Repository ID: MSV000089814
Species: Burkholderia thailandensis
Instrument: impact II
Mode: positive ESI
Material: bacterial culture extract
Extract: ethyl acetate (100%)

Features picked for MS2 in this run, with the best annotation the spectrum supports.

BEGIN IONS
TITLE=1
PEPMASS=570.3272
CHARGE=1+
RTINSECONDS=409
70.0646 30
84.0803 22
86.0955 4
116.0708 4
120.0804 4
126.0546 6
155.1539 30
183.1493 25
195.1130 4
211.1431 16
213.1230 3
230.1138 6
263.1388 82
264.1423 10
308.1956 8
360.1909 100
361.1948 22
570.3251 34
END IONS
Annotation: C30H44N5O6+; most likely C30H43N5O6 as [M+H]+. No structure assigned.
Annotated peaks: m/z 70.0646 C4H8N+; m/z 84.0803 C5H10N+; m/z 86.0955 C5H12N+; m/z 126.0546 C6H8NO2+; m/z 155.1539 C9H19N2+; m/z 183.1493 C10H19N2O+; m/z 195.1130 C10H15N2O2+; m/z 230.1138 C9H16N3O4+; m/z 263.1388 C14H19N2O3+; m/z 308.1956 C16H26N3O3+; m/z 360.1909 C19H26N3O4+; m/z 570.3251 precursor
Structure candidates for C30H43N5O6 [M+H]+, most likely first: CC(C)CC(N)C(=O)N1CCCC1C(=O)N1CCCC1C(=O)N1CCCC1C(=O)NC(Cc1ccccc1)C(=O)O 24%; CCC(C)C(NC(=O)C1CCCN1)C(=O)N1CCCC1C(=O)N1CCCC1C(=O)NC(Cc1ccccc1)C(=O)O (in silico) 5%; CCC(C)C(N)C(=O)N1CCCC1C(=O)N1CCCC1C(=O)N1CCCC1C(=O)NC(Cc1ccccc1)C(=O)O (in silico) 3%; something else 68%

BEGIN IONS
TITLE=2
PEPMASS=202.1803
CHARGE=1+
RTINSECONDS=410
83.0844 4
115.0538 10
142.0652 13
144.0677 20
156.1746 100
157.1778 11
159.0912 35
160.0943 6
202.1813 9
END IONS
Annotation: C11H24NO2+; most likely C11H23NO2 as [M+H]+. No structure assigned. Likely class: Carboxylic acids and derivatives.
Annotated peaks: m/z 156.1746 C10H22N+ loss of CH2O2; m/z 202.1813 precursor

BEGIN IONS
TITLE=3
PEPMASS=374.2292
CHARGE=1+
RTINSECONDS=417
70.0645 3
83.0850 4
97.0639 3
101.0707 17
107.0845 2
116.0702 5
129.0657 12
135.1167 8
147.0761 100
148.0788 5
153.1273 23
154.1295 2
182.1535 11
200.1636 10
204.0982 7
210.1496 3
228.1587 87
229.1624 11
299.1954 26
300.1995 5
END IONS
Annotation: C17H32N3O6+; most likely C17H31N3O6 as [M+H]+. No structure assigned.
Annotated peaks: m/z 101.0707 C4H9N2O+; m/z 116.0702 C5H10NO2+; m/z 129.0657 C5H9N2O2+; m/z 135.1167 C10H15+; m/z 147.0761 C5H11N2O3+; m/z 153.1273 C10H17O+; m/z 182.1535 C11H20NO+ loss of C6H12N2O5; m/z 200.1636 C11H22NO2+ loss of C6H10N2O4; m/z 204.0982 C7H14N3O4+ loss of C10H18O2; m/z 228.1587 C12H22NO3+ loss of C5H10N2O3; m/z 299.1954 C15H27N2O4+ loss of C2H5NO2
Structure candidates for C17H31N3O6 [M+H]+, most likely first: CCCCCCCC(O)CC(=O)NCC(=O)NC(C)C(=O)NCC(=O)O (in silico) 18%; something else 82%

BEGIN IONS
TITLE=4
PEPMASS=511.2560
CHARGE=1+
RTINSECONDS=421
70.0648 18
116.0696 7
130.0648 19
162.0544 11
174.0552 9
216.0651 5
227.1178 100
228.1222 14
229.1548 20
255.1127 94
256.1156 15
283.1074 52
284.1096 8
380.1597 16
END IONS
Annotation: C27H35N4O6+; most likely C27H34N4O6 as [M+H]+. No structure assigned.
Annotated peaks: m/z 70.0648 C4H8N+; m/z 130.0648 C9H8N+; m/z 162.0544 C9H8NO2+; m/z 174.0552 C10H8NO2+; m/z 216.0651 C12H10NO3+; m/z 227.1178 C14H15N2O+; m/z 229.1548 C11H21N2O3+; m/z 255.1127 C15H15N2O2+; m/z 283.1074 C16H15N2O3+; m/z 380.1597 C21H22N3O4+ loss of C6H13NO2

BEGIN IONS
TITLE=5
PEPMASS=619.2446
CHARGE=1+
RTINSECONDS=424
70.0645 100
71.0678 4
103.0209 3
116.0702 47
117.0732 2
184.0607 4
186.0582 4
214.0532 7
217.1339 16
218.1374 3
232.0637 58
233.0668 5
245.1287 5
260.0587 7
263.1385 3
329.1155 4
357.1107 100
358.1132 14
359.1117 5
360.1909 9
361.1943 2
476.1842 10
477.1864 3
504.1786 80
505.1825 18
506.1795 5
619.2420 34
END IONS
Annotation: C29H39N4O9S+; most likely C29H38N4O9S as [M+H]+. No structure assigned.
Annotated peaks: m/z 70.0645 C4H8N+; m/z 116.0702 C5H10NO2+; m/z 186.0582 C8H12NO2S+; m/z 214.0532 C9H12NO3S+; m/z 217.1339 C13H17N2O+; m/z 232.0637 C9H14NO4S+; m/z 245.1287 C14H17N2O2+; m/z 260.0587 C10H14NO5S+; m/z 360.1909 C19H26N3O4+; m/z 506.1795 C28H28NO8+ loss of CH11N3OS; m/z 619.2420 precursor
